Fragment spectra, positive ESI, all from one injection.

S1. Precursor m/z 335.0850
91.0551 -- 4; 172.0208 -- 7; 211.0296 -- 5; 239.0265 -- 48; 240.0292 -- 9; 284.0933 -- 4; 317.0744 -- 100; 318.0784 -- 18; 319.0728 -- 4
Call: Likely formula C19H14N2O2S ([M+H]+, ion C19H15N2O2S+). Eluted at 358 s.
Peak assignments: 172.0208 C10H6NS+ (C9H9NO2 lost); 239.0265 C13H7N2OS+ (C6H8O lost); 317.0744 C19H13N2OS+ (H2O lost)

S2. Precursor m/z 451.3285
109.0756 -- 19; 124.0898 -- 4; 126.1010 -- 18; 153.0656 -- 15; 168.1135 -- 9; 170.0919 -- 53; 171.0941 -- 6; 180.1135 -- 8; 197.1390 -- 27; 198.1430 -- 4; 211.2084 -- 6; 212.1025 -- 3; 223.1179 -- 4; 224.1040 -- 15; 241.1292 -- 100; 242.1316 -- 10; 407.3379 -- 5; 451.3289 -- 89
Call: Likely formula C24H42N4O4 ([M+H]+, ion C24H43N4O4+). Eluted at 366 s.
Peak assignments: 109.0756 C6H9N2+; 153.0656 C7H9N2O2+; 168.1135 C8H14N3O+; 170.0919 C7H12N3O2+; 180.1135 C9H14N3O+; 197.1390 C9H17N4O+; 241.1292 C10H17N4O3+; 407.3379 C23H43N4O2+ (CO2 lost); 451.3289 C24H43N4O4+ precursor
Chance of each structure for C24H42N4O4 [M+H]+: 0.22 CCCCCCCCCCCCCC(=O)NCCC(=O)NC(Cc1cncn1C)C(=O)O (in silico); 0.78 other

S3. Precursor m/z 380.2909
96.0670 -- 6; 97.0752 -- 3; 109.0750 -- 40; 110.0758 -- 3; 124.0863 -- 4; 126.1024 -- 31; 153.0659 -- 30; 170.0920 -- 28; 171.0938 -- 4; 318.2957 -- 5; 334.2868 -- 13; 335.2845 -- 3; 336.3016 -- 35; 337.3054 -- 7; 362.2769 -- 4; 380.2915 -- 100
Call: Likely formula C21H37N3O3 ([M+H]+, ion C21H38N3O3+). Eluted at 370 s.
Peak assignments: 97.0752 C5H9N2+; 109.0750 C6H9N2+; 124.0863 C6H10N3+; 126.1024 C6H12N3+; 153.0659 C7H9N2O2+; 170.0920 C7H12N3O2+; 334.2868 C20H36N3O+ (CH2O2 lost); 336.3016 C20H38N3O+ (CO2 lost); 380.2915 C21H38N3O3+ precursor
Chance of each structure for C21H37N3O3 [M+H]+: 0.22 CCCCCCCCCCCCCC(=O)NC(Cc1cncn1C)C(=O)O (in silico); 0.78 other

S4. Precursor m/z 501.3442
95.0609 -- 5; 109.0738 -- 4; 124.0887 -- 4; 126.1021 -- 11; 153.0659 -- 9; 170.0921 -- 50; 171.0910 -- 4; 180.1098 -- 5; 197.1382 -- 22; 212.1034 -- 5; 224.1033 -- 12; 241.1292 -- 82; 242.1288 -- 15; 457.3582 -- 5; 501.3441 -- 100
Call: Likely formula C28H44N4O4 ([M+H]+, ion C28H45N4O4+). Eluted at 374 s.
Peak assignments: 95.0609 C5H7N2+; 126.1021 C6H12N3+; 153.0659 C7H9N2O2+; 170.0921 C7H12N3O2+; 171.0910 C11H11N2+; 197.1382 C9H17N4O+; 212.1034 C9H14N3O3+; 224.1033 C10H14N3O3+; 241.1292 C10H17N4O3+; 242.1288 C14H16N3O+; 501.3441 C28H45N4O4+ precursor
Chance of each structure for C28H44N4O4 [M+H]+: 0.23 CCC=CCC=CCC=CCCCCCCCC(=O)NCCC(=O)NC(Cc1cncn1C)C(=O)O (in silico); 0.77 other

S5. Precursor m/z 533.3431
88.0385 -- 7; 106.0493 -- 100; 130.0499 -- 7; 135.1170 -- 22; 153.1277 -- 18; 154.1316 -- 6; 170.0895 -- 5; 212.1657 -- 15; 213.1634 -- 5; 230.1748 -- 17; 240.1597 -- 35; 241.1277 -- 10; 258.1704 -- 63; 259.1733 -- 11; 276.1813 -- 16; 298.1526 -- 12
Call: Likely formula C26H48N2O9 ([M+H]+, ion C26H49N2O9+). Eluted at 375 s.
Peak assignments: 88.0385 C3H6NO2+; 106.0493 C3H8NO3+; 130.0499 C5H8NO3+; 135.1170 C10H15+; 153.1277 C10H17O+; 213.1634 C16H21+; 230.1748 C12H24NO3+; 240.1597 C13H22NO3+; 241.1277 C9H21O7+; 258.1704 C13H24NO4+; 276.1813 C13H26NO5+; 298.1526 C14H22N2O5+•
Chance of each structure for C26H48N2O9 [M+H]+: 0.12 CCCCCCCC(O)CC(=O)NC(CO)C(=O)OC(CCCCCCC)CC(=O)NC(CO)C(=O)O (in silico); 0.05 CC(C)CCCCC(O)CC(=O)NC(CO)C(=O)OC(CCCCC(C)C)CC(=O)NC(CO)C(=O)O (in silico); 0.83 other

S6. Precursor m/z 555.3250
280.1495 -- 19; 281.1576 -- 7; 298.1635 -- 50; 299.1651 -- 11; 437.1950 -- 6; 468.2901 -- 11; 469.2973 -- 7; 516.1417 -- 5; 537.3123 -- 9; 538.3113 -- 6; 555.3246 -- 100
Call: Likely formula C26H48N2O9 ([M+Na]+, ion C26H48N2NaO9+). Another ion of the same compound would help confirm this. Eluted at 375 s.
Peak assignments: 281.1576 C12H25O7+; 468.2901 C23H43NNaO7+ (C3H5NO2 lost); 537.3123 C26H46N2NaO8+ (H2O lost); 555.3246 C26H48N2NaO9+ precursor

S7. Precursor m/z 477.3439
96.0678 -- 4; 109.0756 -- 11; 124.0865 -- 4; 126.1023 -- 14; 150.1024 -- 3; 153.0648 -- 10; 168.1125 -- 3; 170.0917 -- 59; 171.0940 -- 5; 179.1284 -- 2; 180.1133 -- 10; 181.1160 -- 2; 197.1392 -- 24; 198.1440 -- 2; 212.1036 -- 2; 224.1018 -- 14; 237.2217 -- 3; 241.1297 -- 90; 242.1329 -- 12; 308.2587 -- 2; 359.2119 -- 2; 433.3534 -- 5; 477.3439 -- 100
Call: Likely formula C26H44N4O4 ([M+H]+, ion C26H45N4O4+). Eluted at 378 s.
Peak assignments: 109.0756 C6H9N2+; 124.0865 C6H10N3+; 126.1023 C6H12N3+; 153.0648 C7H9N2O2+; 170.0917 C7H12N3O2+; 180.1133 C9H14N3O+; 197.1392 C9H17N4O+; 224.1018 C10H14N3O3+; 241.1297 C10H17N4O3+; 433.3534 C25H45N4O2+ (CO2 lost); 477.3439 C26H45N4O4+ precursor
Chance of each structure for C26H44N4O4 [M+H]+: 0.22 CCCCCCC=CCCCCCCCC(=O)NCCC(=O)NC(Cc1cncn1C)C(=O)O (in silico); 0.78 other

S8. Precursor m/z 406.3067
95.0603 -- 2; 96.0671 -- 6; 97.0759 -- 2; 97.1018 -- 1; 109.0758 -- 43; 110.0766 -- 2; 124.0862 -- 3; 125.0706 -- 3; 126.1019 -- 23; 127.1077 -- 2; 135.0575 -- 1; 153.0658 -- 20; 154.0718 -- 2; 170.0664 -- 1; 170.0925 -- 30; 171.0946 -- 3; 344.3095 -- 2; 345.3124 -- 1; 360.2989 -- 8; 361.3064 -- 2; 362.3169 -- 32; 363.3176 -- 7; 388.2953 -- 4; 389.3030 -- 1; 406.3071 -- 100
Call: Likely formula C23H39N3O3 ([M+H]+, ion C23H40N3O3+). Class: Carboxylic acids and derivatives. Eluted at 383 s.
Peak assignments: 97.0759 C5H9N2+; 109.0758 C6H9N2+; 124.0862 C6H10N3+; 125.0706 C6H9N2O+; 126.1019 C6H12N3+; 153.0658 C7H9N2O2+; 170.0925 C7H12N3O2+; 360.2989 C22H38N3O+ (CH2O2 lost); 362.3169 C22H40N3O+ (CO2 lost); 388.2953 C23H38N3O2+ (H2O lost); 406.3071 C23H40N3O3+ precursor

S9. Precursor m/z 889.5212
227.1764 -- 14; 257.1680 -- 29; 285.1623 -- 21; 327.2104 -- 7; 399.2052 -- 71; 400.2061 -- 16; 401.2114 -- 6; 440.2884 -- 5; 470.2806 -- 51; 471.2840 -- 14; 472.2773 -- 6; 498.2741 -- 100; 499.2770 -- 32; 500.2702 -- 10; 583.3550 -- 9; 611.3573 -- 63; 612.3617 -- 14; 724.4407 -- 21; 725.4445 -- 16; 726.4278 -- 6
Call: Not annotated. Eluted at 384 s.

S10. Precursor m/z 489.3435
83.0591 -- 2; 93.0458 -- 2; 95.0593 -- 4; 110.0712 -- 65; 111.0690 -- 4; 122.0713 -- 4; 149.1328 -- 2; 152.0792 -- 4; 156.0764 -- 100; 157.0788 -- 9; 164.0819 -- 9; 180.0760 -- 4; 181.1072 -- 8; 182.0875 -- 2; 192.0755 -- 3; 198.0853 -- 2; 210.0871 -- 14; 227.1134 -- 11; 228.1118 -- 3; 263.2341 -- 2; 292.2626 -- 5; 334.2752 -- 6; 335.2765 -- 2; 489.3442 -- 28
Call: Likely formula C27H44N4O4 ([M+H]+, ion C27H45N4O4+). Eluted at 389 s.
Peak assignments: 95.0593 C5H7N2+; 110.0712 C5H8N3+; 122.0713 C6H8N3+; 156.0764 C6H10N3O2+; 164.0819 C8H10N3O+; 181.1072 C8H13N4O+; 210.0871 C9H12N3O3+; 227.1134 C9H15N4O3+; 292.2626 C19H34NO+ (C8H11N3O3 lost); 334.2752 C21H36NO2+ (C6H9N3O2 lost); 489.3442 C27H45N4O4+ precursor

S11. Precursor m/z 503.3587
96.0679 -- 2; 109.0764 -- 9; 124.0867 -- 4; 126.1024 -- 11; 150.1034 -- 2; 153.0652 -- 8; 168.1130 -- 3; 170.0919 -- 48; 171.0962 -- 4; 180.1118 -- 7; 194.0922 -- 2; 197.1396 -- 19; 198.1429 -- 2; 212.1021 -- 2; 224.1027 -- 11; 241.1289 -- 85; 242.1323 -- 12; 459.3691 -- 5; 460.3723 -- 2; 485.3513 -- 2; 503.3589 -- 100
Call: Likely formula C28H46N4O4 ([M+H]+, ion C28H47N4O4+). Eluted at 391 s.
Peak assignments: 109.0764 C6H9N2+; 124.0867 C6H10N3+; 126.1024 C6H12N3+; 153.0652 C7H9N2O2+; 170.0919 C7H12N3O2+; 180.1118 C9H14N3O+; 197.1396 C9H17N4O+; 224.1027 C10H14N3O3+; 241.1289 C10H17N4O3+; 459.3691 C27H47N4O2+ (CO2 lost); 503.3589 C28H47N4O4+ precursor
Chance of each structure for C28H46N4O4 [M+H]+: 0.22 CCCCCC=CCC=CCCCCCCCC(=O)NCCC(=O)NC(Cc1cncn1C)C(=O)O (in silico); 0.78 other

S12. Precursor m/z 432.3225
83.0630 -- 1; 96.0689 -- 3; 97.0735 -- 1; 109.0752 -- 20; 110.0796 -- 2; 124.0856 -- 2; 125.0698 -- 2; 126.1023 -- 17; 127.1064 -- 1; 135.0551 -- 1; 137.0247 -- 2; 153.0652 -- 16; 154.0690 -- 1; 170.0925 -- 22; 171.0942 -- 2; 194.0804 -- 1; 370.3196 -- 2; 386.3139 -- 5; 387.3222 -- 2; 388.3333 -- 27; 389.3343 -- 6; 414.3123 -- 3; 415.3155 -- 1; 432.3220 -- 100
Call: Likely formula C25H41N3O3 ([M+H]+, ion C25H42N3O3+). Class: Carboxylic acids and derivatives. Eluted at 396 s.
Peak assignments: 109.0752 C6H9N2+; 125.0698 C6H9N2O+; 126.1023 C6H12N3+; 135.0551 C7H7N2O+; 153.0652 C7H9N2O2+; 170.0925 C7H12N3O2+; 370.3196 C24H40N3+ (CH2O3 lost); 386.3139 C24H40N3O+ (CH2O2 lost); 388.3333 C24H42N3O+ (CO2 lost); 414.3123 C25H40N3O2+ (H2O lost); 432.3220 C25H42N3O3+ precursor

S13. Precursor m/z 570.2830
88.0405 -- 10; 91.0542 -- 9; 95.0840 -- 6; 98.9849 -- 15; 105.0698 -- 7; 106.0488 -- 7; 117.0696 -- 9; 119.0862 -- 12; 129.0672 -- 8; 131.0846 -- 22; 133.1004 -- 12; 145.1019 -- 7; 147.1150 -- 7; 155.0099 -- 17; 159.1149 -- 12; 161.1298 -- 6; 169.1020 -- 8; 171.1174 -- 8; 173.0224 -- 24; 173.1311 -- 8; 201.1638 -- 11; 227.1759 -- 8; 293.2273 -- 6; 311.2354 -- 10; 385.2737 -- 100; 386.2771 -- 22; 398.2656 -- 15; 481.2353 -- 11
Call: Level 3: C28H44NO9P | [M+H]+ | LPS 22:6 or isomer. Double-bond position and branching are not determined. Eluted at 400 s.
Peak assignments: 91.0542 C7H7+; 98.9849 H4O4P+; 105.0698 C8H9+; 106.0488 C3H8NO3+; 117.0696 C9H9+; 119.0862 C9H11+; 131.0846 C10H11+; 133.1004 C10H13+; 145.1019 C11H13+; 155.0099 C3H8O5P+; 169.1020 C13H13+; 171.1174 C13H15+; 173.1311 C13H17+; 201.1638 C15H21+; 293.2273 C22H29+; 385.2737 C25H37O3+ (C3H8NO6P lost)

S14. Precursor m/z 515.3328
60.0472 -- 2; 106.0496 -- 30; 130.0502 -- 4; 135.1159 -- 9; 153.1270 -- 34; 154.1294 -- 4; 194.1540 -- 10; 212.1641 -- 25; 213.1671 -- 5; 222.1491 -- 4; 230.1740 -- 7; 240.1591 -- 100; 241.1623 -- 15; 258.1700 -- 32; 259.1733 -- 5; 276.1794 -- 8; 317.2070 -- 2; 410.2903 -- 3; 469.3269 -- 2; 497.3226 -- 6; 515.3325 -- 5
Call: Ion formula C26H47N2O8+; adduct and structure open. Eluted at 406 s.
Peak assignments: 106.0496 C3H8NO3+; 135.1159 C10H15+; 153.1270 C10H17O+; 194.1540 C12H20NO+; 212.1641 C12H22NO2+; 222.1491 C13H20NO2+; 230.1740 C12H24NO3+; 240.1591 C13H22NO3+; 258.1700 C13H24NO4+; 276.1794 C13H26NO5+; 497.3226 C26H45N2O7+ (H2O lost); 515.3325 C26H47N2O8+ precursor

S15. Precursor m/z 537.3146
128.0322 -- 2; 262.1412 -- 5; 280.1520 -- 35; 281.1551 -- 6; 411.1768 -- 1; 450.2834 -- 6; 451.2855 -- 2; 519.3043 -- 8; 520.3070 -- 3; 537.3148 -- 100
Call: Ion formula C26H46N2NaO8+; adduct and structure open. Eluted at 406 s.
Peak assignments: 128.0322 C3H7NNaO3+; 262.1412 C13H21NNaO3+; 280.1520 C13H23NNaO4+; 519.3043 C26H44N2NaO7+ (H2O lost); 537.3148 C26H46N2NaO8+ precursor

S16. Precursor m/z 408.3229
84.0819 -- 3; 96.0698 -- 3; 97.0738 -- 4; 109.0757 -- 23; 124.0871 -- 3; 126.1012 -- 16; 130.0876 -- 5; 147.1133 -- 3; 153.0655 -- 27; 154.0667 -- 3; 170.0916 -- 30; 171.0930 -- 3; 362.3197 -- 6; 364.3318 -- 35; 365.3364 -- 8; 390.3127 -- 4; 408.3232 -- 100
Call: Likely formula C23H41N3O3 ([M+H]+, ion C23H42N3O3+). Eluted at 408 s.
Peak assignments: 109.0757 C6H9N2+; 124.0871 C6H10N3+; 147.1133 C6H15N2O2+; 153.0655 C7H9N2O2+; 170.0916 C7H12N3O2+; 364.3318 C22H42N3O+ (CO2 lost); 390.3127 C23H40N3O2+ (H2O lost); 408.3232 C23H42N3O3+ precursor
Chance of each structure for C23H41N3O3 [M+H]+: 0.22 CCCCCCCCCCCCCCCC(=O)NC(Cc1cncn1C)C(=O)O (in silico); 0.78 other

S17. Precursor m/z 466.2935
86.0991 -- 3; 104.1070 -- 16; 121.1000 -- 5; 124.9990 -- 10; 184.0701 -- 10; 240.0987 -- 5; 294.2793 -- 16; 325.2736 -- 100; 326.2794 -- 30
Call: Ion formula C22H45NO7P+; adduct and structure open. Eluted at 412 s.
Peak assignments: 104.1070 C5H14NO+; 121.1000 C9H13+; 124.9990 C2H6O4P+; 240.0987 C8H19NO5P+; 294.2793 C19H36NO+ (C3H9O6P lost); 325.2736 C20H37O3+ (C2H8NO4P lost)

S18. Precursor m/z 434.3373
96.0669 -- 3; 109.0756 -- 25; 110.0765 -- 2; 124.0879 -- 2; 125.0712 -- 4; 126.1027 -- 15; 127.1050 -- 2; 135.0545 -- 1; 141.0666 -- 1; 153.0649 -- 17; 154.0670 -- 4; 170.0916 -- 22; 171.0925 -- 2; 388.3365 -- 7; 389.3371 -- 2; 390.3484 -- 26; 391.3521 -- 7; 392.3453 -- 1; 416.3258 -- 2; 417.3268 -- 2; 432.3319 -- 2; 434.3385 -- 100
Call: Likely formula C25H43N3O3 ([M+H]+, ion C25H44N3O3+). Eluted at 419 s.
Peak assignments: 109.0756 C6H9N2+; 125.0712 C6H9N2O+; 126.1027 C6H12N3+; 135.0545 C7H7N2O+; 141.0666 C6H9N2O2+; 153.0649 C7H9N2O2+; 170.0916 C7H12N3O2+; 390.3484 C24H44N3O+ (CO2 lost); 416.3258 C25H42N3O2+ (H2O lost)

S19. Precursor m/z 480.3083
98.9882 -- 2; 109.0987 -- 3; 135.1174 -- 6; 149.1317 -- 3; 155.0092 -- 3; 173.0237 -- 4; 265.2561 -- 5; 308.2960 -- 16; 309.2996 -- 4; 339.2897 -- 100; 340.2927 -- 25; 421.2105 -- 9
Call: Level 3: LPE 18:1 | C23H46NO7P | [M+H]+. The chain is known only by its carbons and double bonds. Eluted at 427 s.
Peak assignments: 135.1174 C10H15+; 308.2960 C20H38NO+ (C3H9O6P lost); 339.2897 C21H39O3+ (C2H8NO4P lost)

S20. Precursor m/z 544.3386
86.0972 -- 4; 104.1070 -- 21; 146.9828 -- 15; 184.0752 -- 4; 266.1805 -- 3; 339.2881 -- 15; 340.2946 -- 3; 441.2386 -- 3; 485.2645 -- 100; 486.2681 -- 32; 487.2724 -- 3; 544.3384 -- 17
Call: Likely formula C26H52NO7P ([M+Na]+, ion C26H52NNaO7P+). Eluted at 431 s.
Peak assignments: 104.1070 C5H14NO+; 485.2645 C23H43NaO7P+ (C3H9N lost); 544.3384 C26H52NNaO7P+ precursor

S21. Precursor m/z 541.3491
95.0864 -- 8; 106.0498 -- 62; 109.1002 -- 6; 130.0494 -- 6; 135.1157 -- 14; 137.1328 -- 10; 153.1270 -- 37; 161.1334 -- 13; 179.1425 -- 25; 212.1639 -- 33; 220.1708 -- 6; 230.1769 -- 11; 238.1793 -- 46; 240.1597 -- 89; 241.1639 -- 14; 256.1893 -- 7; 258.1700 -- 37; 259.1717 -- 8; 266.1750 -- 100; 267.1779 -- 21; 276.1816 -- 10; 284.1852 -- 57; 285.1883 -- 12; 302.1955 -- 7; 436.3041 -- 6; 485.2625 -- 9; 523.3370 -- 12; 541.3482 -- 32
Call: Likely formula C28H48N2O8 ([M+H]+, ion C28H49N2O8+). Eluted at 433 s.
Peak assignments: 95.0864 C7H11+; 106.0498 C3H8NO3+; 109.1002 C8H13+; 130.0494 C5H8NO3+; 135.1157 C10H15+; 137.1328 C10H17+; 153.1270 C10H17O+; 179.1425 C12H19O+; 212.1639 C12H22NO2+; 230.1769 C15H22N2+•; 238.1793 C14H24NO2+; 240.1597 C13H22NO3+; 256.1893 C14H26NO3+; 258.1700 C13H24NO4+; 266.1750 C15H24NO3+; 276.1816 C13H26NO5+; 284.1852 C15H26NO4+; 302.1955 C15H28NO5+; 436.3041 C25H42NO5+ (C3H7NO3 lost); 523.3370 C28H47N2O7+ (H2O lost); 541.3482 C28H49N2O8+ precursor
Chance of each structure for C28H48N2O8 [M+H]+: 0.20 Serratamolide B, CCCCCCC=CCC1CC(O)=NC(CO)C(=O)OC(CCCCCCC)CC(O)=NC(CO)C(=O)O1; 0.80 other

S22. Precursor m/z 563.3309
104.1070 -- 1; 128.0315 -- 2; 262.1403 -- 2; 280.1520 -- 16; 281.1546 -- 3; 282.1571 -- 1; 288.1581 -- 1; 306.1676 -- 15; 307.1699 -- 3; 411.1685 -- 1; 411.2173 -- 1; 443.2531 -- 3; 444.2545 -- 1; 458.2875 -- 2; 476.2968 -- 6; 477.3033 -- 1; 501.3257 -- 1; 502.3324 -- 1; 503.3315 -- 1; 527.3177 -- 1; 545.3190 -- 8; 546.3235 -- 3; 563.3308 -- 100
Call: Likely formula C28H48N2O8 ([M+Na]+, ion C28H48N2NaO8+). Another ion of the same compound would help confirm this. Eluted at 433 s.
Peak assignments: 104.1070 C5H14NO+; 128.0315 C3H7NNaO3+; 262.1403 C13H21NNaO3+; 280.1520 C13H23NNaO4+; 476.2968 C25H43NNaO6+ (C3H5NO2 lost); 545.3190 C28H46N2NaO7+ (H2O lost); 563.3308 C28H48N2NaO8+ precursor

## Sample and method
Source given for the study: food metagenome
Instrument: maXis
Method: C18 RP-UHPLC, positive ESI, maXis Impact
Extract: ethanol-water (19:1)
Strain: Empire brand, raised without antibiotics
Material: ground meat
Title: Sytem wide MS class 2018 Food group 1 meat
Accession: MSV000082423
